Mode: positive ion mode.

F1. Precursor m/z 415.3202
# Vs [70-100%]
397.309 [C27H41O2+]
# S [30-70%]
81.070 [C6H9+]; 95.085 [C7H11+]; 109.101 [C8H13+]; 119.085 [C9H11+]; 145.101 [C11H13+]; 193.195; 369.315; 379.299 [C27H39O+]; 415.325
# M [10-30%]
57.070 [C4H9+]; 69.070 [C5H9+]; 71.086 [C5H11+]; 83.086 [C6H11+]; 93.070 [C7H9+]; 97.101 [C7H13+]; 105.070 [C8H9+]; 107.085 [C8H11+]; 121.101; 123.117 [C9H15+]; 131.085 [C10H11+]; 133.101; 143.085 [C11H11+]; 157.101 [C12H13+]; 159.117 [C12H15+]; 161.133 [C12H17+]; 171.117 [C13H15+]; 173.096 [C12H13O+]; 183.116; 185.133 [C14H17+]; 191.106; 197.132; 199.148 [C15H19+]; 211.148 [C16H19+]; 351.267; 351.305
Interpretation: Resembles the [M+H-H2O]+ spectrum of cholestan-6-oxo-3,5-diol (LMST01010126) (CC(C)CCCC(C)C1CCC2C3CC(=O)C4(O)CC(O)CCC4(C)C3CCC12C, m/z 401.3414); the precursor differs by +O -H2. (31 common, 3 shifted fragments) Ion formula C27H43O3+. The link is tentative. RT 7.5 min.

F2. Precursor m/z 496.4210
# Vs [70-100%]
89.060
# S [30-70%]
57.070 [C4H9+]; 71.086 [C5H11+]; 103.039 [C4H7O3+]; 133.086
# M [10-30%]
85.101 [C6H13+]; 87.044 [C4H7O2+]; 177.112; 283.175 [C12H27O7+]; 297.154
# W [0-10%]
59.050 [C3H7O+]; 69.070; 73.065; 83.086; 95.086; 97.101; 99.117 [C7H15+]; 103.075 [C5H11O2+]; 107.070; 121.102; 131.070 [C6H11O3+]; 147.065 [C6H11O4+]; 147.102; 151.097; 163.097; 165.112; 175.096 [C8H15O4+]; 195.122 [C8H19O5+]; 239.149; 251.148; 269.159; 293.136; 367.138; 367.207; 441.209; 479.394 [C26H55O7+]
Interpretation: Likely formula C26H54O7 ([M+NH4]+, ion C26H58NO7+). Confidence 0.98. RT 7.5 min.
Possible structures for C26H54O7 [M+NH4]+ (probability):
3,6,9,12,15,18-Hexaoxadotriacontan-1-ol, CCCCCCCCCCCCCCOCCOCCOCCOCCOCCOCCO 48%
other 52%

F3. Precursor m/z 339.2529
# Vs [70-100%]
293.211 [C18H29O3+]
# S [30-70%]
67.054 [C5H7+]; 69.070 [C5H9+]; 81.070 [C6H9+]; 93.070 [C7H9+]; 95.085 [C7H11+]; 107.085 [C8H11+]; 109.101 [C8H13+]; 125.096 [C8H13O+]; 133.101; 151.112 [C10H15O+]; 275.200 [C18H27O2+]
# M [10-30%]
55.018; 55.055 [C4H7+]; 57.070; 79.054 [C6H7+]; 83.086 [C6H11+]; 91.054 [C7H7+]; 95.049 [C6H7O+]; 97.101 [C7H13+]; 105.070 [C8H9+]; 119.086 [C9H11+]; 121.101; 123.117 [C9H15+]; 135.117 [C10H15+]; 137.096 [C9H13O+]; 145.101 [C11H13+]; 147.116 [C11H15+]; 159.117 [C12H15+]; 177.128 [C12H17O+]; 179.106; 181.122; 197.153; 247.205; 257.190 [C18H25O+]; 265.217
Interpretation: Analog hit: FA 18:2;O3 | [M+H-H2O]+ | delta +28.0313 | +C2H4. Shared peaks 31, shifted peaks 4. That gives C20H35O4+. Likely change: C2H4 more (chain two carbons longer, or two methyls). The scaffold is a hypothesis. RT 7.5 min.

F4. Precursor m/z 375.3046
# Vs [70-100%]
375.304 [C28H39+ (precursor)]
# S [30-70%]
248.156 [C19H20+•]
# M [10-30%]
69.070 [C5H9+]; 207.117 [C16H15+]; 249.164 [C19H21+]; 250.171 [C19H22+•]
# W [0-10%]
55.055 [C4H7+]; 57.070 [C4H9+]; 67.054 [C5H7+]; 81.070 [C6H9+]; 83.086 [C6H11+]; 93.070 [C7H9+]; 95.085 [C7H11+]; 107.086 [C8H11+]; 109.101 [C8H13+]; 123.117 [C9H15+]; 135.117 [C10H15+]; 157.101 [C12H13+]; 159.117 [C12H15+]; 183.117 [C14H15+]; 193.101 [C15H13+]; 195.116 [C15H15+]; 197.133 [C15H17+]; 209.133 [C16H17+]; 211.148 [C16H19+]; 221.133 [C17H17+]; 223.148 [C17H19+]; 233.133 [C18H17+]; 234.140; 235.148 [C18H19+]; 251.179 [C19H23+]; 263.047; 263.179 [C20H23+]; 277.195 [C21H25+]; 305.227; 319.109
Interpretation: Composition C28H39+; not identified further. Confidence 1.00. RT 7.5 min.

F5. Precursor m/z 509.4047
# Vs [70-100%]
89.060
# S [30-70%]
133.086
# M [10-30%]
57.070 [C4H9+]; 71.086 [C5H11+]; 85.101 [C6H13+]
# W [0-10%]
55.055; 69.070; 73.065; 81.070; 83.086; 87.044; 95.085; 97.101; 99.117; 107.070; 109.101; 113.132; 117.091; 131.070; 177.112; 183.211; 283.174; 327.202
Interpretation: Likely formula C27H56O8 ([M+H]+, ion C27H57O8+). Confidence 0.99. RT 7.5 min.
Possible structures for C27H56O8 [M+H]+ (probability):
CCCCCCCCCCCCCOCCOCCOCCOCCOCCOCCOCCO 30%
CC(C)CCCCCCCCCCOCCOCCOCCOCCOCCOCCOCCO 10%
other 60%

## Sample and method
Source given for the study: environmental samples
Instrument: Q Exactive
Method: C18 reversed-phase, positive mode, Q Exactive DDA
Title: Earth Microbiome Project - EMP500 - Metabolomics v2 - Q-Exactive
